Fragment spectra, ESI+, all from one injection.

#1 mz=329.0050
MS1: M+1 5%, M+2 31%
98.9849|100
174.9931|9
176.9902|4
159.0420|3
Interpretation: Unknown. Elutes at 2103 s. CE 30.

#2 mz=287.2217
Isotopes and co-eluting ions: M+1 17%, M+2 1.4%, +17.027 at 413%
111.1174|100 C8H15+
69.0707|48 C5H9+
112.1207|8
Interpretation: Neutral formula C16H30O4 ([M+H]+); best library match 2,2,4-Trimethyl-1,3-pentadienol diisobutyrate, SMILES CC(C)C(=O)OCC(C)(C)C(OC(=O)C(C)C)C(C)C. Elutes at 2165 s. CE 30.

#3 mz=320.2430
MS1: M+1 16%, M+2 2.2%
111.1174|100 C8H15+
69.0708|24 C5H9+
129.1279|21 C8H17O+
199.1698|14 C12H23O2+
112.1208|10
149.0237|5
109.1018|4
71.0499|3
Interpretation: Ion C16H34NO5+, likely [M+NH4]+ of C16H30O5; structure open. Elutes at 2139 s. CE 30.

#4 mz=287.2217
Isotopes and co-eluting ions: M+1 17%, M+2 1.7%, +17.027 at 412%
111.1174|100 C8H15+
69.0707|50 C5H9+
112.1207|9
Interpretation: 2,2,4-Trimethyl-1,3-pentadienol diisobutyrate, CC(C)C(=O)OCC(C)(C)C(OC(=O)C(C)C)C(C)C; C16H30O4, [M+H]+. No standard was run. Class: Carboxylic acids and derivatives. Elutes at 2096 s. CE 30.
Ranked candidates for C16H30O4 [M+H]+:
  2,2,4-Trimethyl-1,3-pentadienol diisobutyrate, CC(C)C(=O)OCC(C)(C)C(OC(=O)C(C)C)C(C)C, p=0.93
  not listed, p=0.07

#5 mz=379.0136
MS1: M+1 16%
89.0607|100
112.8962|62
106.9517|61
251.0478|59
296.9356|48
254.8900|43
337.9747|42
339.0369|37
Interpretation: Unassigned. Elutes at 2150 s. CE 30.

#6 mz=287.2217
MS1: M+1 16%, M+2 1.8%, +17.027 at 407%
111.1174|100 C8H15+
69.0707|53 C5H9+
112.1207|9
Interpretation: Putatively 2,2,4-Trimethyl-1,3-pentadienol diisobutyrate (C16H30O4, [M+H]+): CC(C)C(=O)OCC(C)(C)C(OC(=O)C(C)C)C(C)C. Elutes at 2113 s. CE 30.

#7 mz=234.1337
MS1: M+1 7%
217.1074|100 C10H17O5+
173.0812|52 C8H13O4+
155.0708|24 C8H11O3+
111.0448|14 C6H7O2+
218.1108|12
101.0603|10 C5H9O2+
199.0964|9 C10H15O4+
129.0556|7 C6H9O3+
89.0604|6 C4H9O2+
174.0852|5
111.1177|4 C8H15+
101.0969|3
57.0708|3
59.0501|3
55.0551|3
Interpretation: Ion formula C10H20NO5+; adduct and structure open. Elutes at 2138 s. CE 30.

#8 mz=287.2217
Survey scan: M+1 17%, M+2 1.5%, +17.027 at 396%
111.1174|100 C8H15+
69.0707|52 C5H9+
112.1208|8
70.0740|3
71.0500|3
Interpretation: 2,2,4-Trimethyl-1,3-pentadienol diisobutyrate, CC(C)C(=O)OCC(C)(C)C(OC(=O)C(C)C)C(C)C; C16H30O4, [M+H]+. No standard was run. Class: Carboxylic acids and derivatives. Elutes at 2130 s. CE 30.
Ranked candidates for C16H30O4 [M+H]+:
  2,2,4-Trimethyl-1,3-pentadienol diisobutyrate, CC(C)C(=O)OCC(C)(C)C(OC(=O)C(C)C)C(C)C, p=0.93
  not listed, p=0.07

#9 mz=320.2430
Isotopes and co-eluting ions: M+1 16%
111.1174|100 C8H15+
69.0708|25 C5H9+
129.1279|20 C8H17O+
199.1698|13 C12H23O2+
112.1208|9
149.0235|5
215.1648|4
109.1017|3
Interpretation: Ion C16H34NO5+, likely [M+NH4]+ of C16H30O5; structure open. Elutes at 2105 s. CE 30.

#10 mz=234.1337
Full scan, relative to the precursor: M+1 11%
217.1073|100 C10H17O5+
173.0812|50 C8H13O4+
155.0706|27 C8H11O3+
111.0448|17 C6H7O2+
218.1104|12
101.0605|9 C5H9O2+
199.0969|7 C10H15O4+
174.0850|6
89.0603|6 C4H9O2+
129.0547|6 C6H9O3+
57.0706|5 C4H9+
69.0707|4
59.0500|3
Interpretation: Ion formula C10H20NO5+; adduct and structure open. Elutes at 2117 s. CE 30.

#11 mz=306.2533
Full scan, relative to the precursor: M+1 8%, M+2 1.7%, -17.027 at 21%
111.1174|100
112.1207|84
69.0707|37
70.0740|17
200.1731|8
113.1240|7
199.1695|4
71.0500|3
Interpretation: Unknown. Elutes at 2170 s. CE 30.

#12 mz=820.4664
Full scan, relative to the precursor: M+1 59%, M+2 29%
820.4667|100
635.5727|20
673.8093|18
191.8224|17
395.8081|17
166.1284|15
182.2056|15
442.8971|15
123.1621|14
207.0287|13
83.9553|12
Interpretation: Unassigned. Elutes at 2136 s. CE 30.

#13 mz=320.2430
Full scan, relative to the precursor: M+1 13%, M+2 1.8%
111.1175|100 C8H15+
69.0708|26 C5H9+
129.1279|21 C8H17O+
199.1696|14 C12H23O2+
112.1208|9
149.0236|6
109.1022|4
122.9250|3
Interpretation: Ion C16H34NO5+, likely [M+NH4]+ of C16H30O5; structure open. Elutes at 2122 s. CE 30.

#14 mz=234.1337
217.1073|100 C10H17O5+
173.0812|51 C8H13O4+
155.0706|27 C8H11O3+
111.0445|17 C6H7O2+
218.1110|13
89.0606|9 C4H9O2+
199.0977|9 C10H15O4+
101.0602|8 C5H9O2+
129.0550|7 C6H9O3+
174.0841|4
57.0708|4 C4H9+
111.1172|4
69.0709|3
Interpretation: Ion formula C10H20NO5+; adduct and structure open. Elutes at 2155 s. CE 30.

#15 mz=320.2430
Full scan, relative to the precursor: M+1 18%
111.1174|100 C8H15+
69.0707|24 C5H9+
129.1279|21 C8H17O+
199.1699|12 C12H23O2+
112.1208|8
149.0237|6
59.0500|3
109.1019|3
Interpretation: Ion C16H34NO5+, likely [M+NH4]+ of C16H30O5; structure open. Elutes at 2157 s. CE 30.

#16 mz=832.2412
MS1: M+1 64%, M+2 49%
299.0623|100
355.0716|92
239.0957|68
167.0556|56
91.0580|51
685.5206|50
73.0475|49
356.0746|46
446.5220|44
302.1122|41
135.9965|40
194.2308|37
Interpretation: Not annotated. Elutes at 2161 s. CE 30.

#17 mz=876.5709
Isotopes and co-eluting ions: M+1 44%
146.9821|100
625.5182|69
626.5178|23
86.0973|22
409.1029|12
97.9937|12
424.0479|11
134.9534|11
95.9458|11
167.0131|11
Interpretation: No annotation. Elutes at 2105 s. CE 30.

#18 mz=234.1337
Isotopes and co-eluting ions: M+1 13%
217.1074|100 C10H17O5+
173.0812|57 C8H13O4+
155.0707|23 C8H11O3+
111.0447|16 C6H7O2+
218.1111|13
101.0602|10 C5H9O2+
199.0962|8 C10H15O4+
129.0553|8 C6H9O3+
89.0603|6 C4H9O2+
111.1174|5 C8H15+
59.0500|5 C3H7O+
179.1072|5
174.0847|5
69.0707|3
57.0707|3
Interpretation: Ion formula C10H20NO5+; adduct and structure open. Elutes at 2098 s. CE 30.

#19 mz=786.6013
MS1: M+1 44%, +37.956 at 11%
184.0737|100 C5H15NO4P+
86.0972|7 C5H12N+
Interpretation: [M+H]+ of PC 36:2, C44H84NO8P (rule-based lipid annotation). Elutes at 2128 s. CE 30.

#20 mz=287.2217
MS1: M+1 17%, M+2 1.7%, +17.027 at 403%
111.1175|100 C8H15+
69.0707|52 C5H9+
112.1208|9
Interpretation: C16H30O4, seen as [M+H]+. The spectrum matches 2,2,4-Trimethyl-1,3-pentadienol diisobutyrate, CC(C)C(=O)OCC(C)(C)C(OC(=O)C(C)C)C(C)C (MSI level 2). Elutes at 2148 s. CE 30.

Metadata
Source given for the study: Reticulitermes speratus
Mass spectrometer: Q Exactive
Sample metadata: tissue: Queen food; organism: Reticulitermes speratus; isolate: QF_MT548
